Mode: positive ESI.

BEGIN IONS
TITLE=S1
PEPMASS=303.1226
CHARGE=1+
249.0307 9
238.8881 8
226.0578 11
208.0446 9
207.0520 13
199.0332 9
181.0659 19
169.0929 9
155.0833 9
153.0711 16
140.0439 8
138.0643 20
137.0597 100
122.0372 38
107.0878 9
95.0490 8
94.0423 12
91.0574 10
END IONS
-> Composition C17H19O5+; not identified further. (p = 0.95). RT = 2.2 min.
Peaks: 94.0423 = C6H6O+•; 95.0490 = C6H7O+; 122.0372 = C7H6O2+•; 137.0597 = C8H9O2+; 181.0659 = C13H9O+

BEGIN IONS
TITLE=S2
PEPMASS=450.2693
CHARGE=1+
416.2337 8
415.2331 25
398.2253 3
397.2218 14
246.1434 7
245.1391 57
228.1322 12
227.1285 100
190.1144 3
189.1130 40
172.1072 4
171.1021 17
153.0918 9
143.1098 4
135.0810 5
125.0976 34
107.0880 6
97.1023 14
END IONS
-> Best ion formula, uncertain: C21H40NO9+. RT = 4.3 min.
Peaks: 135.0810 = C9H11O+; 153.0918 = C9H13O2+; 171.1021 = C9H15O3+; 189.1130 = C9H17O4+; 227.1285 = C12H19O4+; 245.1391 = C12H21O5+; 397.2218 = C21H33O7+ loss of 2 H2O + NH3; 415.2331 = C21H35O8+ loss of H2O + NH3

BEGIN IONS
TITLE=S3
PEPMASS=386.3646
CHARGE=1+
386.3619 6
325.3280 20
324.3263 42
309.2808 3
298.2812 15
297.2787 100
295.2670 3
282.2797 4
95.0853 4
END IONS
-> Composition C23H48NO3+; not identified further. (p = 0.91). RT = 6.5 min.
Peaks: 95.0853 = C7H11+; 297.2787 = C19H37O2+ loss of C4H11NO; 324.3263 = C21H42NO+ loss of C2H6O2; 386.3619 = precursor

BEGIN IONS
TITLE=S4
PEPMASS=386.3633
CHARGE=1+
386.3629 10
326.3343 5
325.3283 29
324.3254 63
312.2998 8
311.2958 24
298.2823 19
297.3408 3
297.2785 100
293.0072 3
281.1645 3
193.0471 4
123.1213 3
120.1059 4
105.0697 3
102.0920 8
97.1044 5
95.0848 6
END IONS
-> Composition C23H48NO3+; not identified further. (p = 0.91). RT = 6.8 min.
Peaks: 95.0848 = C7H11+; 102.0920 = C5H12NO+; 297.2785 = C19H37O2+ loss of C4H11NO; 311.2958 = C20H39O2+ loss of C3H9NO; 324.3254 = C21H42NO+ loss of C2H6O2; 386.3629 = precursor

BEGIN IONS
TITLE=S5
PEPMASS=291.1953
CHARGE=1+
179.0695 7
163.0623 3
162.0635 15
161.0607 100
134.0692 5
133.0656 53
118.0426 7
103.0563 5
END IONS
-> Neutral formula C18H26O3 ([M+H]+); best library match Octinoxate, SMILES c1cc(OC)ccc1C=CC(=O)OCC(CC)CCCC. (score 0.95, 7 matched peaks). RT = 7.2 min.
Peaks: 133.0656 = C9H9O+ (piece *C=Cc1ccc(OC)cc1); 161.0607 = C10H9O2+ (piece *C(=O)C=Cc1ccc(OC)cc1); 179.0695 = C10H11O3+ (piece *OC(=O)C=Cc1ccc(OC)cc1)

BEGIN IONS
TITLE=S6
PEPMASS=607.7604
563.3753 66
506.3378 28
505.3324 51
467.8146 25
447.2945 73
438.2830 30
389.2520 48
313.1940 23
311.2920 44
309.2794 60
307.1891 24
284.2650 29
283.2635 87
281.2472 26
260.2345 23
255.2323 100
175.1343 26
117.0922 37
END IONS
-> Not annotated. RT = 9.1 min

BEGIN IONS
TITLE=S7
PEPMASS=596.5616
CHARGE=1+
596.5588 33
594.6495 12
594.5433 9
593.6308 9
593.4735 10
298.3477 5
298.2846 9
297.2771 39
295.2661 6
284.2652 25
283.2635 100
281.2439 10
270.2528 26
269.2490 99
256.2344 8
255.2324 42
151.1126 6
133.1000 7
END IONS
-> Composition C37H74NO4+; not identified further. (p = 0.93). RT = 9.5 min.
Peaks: 151.1126 = C10H15O+; 255.2324 = C16H31O2+; 269.2490 = C17H33O2+; 283.2635 = C18H35O2+; 297.2771 = C19H37O2+; 298.3477 = C20H44N+; 596.5588 = precursor

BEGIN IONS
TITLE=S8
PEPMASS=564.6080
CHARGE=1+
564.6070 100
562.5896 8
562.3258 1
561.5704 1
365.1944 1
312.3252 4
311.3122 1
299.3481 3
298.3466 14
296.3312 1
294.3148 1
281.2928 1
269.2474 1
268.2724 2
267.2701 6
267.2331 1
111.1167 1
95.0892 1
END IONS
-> Composition C38H78NO+; not identified further. (p = 1.00). RT = 9.9 min.
Peaks: 111.1167 = C8H15+; 267.2701 = C18H35O+; 294.3148 = C20H40N+; 296.3312 = C20H42N+; 298.3466 = C20H44N+; 312.3252 = C20H42NO+; 564.6070 = precursor

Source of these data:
Sample origin: Homo sapiens
Instrument: maXis
Preparation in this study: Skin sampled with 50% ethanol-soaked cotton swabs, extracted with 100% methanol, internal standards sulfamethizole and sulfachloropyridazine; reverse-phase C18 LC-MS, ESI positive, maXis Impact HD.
Side: Left
Extract: methanol 100%
Clinical group: transplant recipients, chronic illness
Method: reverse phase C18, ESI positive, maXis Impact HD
Time: lab visit
Material: hand skin swab
Treatment: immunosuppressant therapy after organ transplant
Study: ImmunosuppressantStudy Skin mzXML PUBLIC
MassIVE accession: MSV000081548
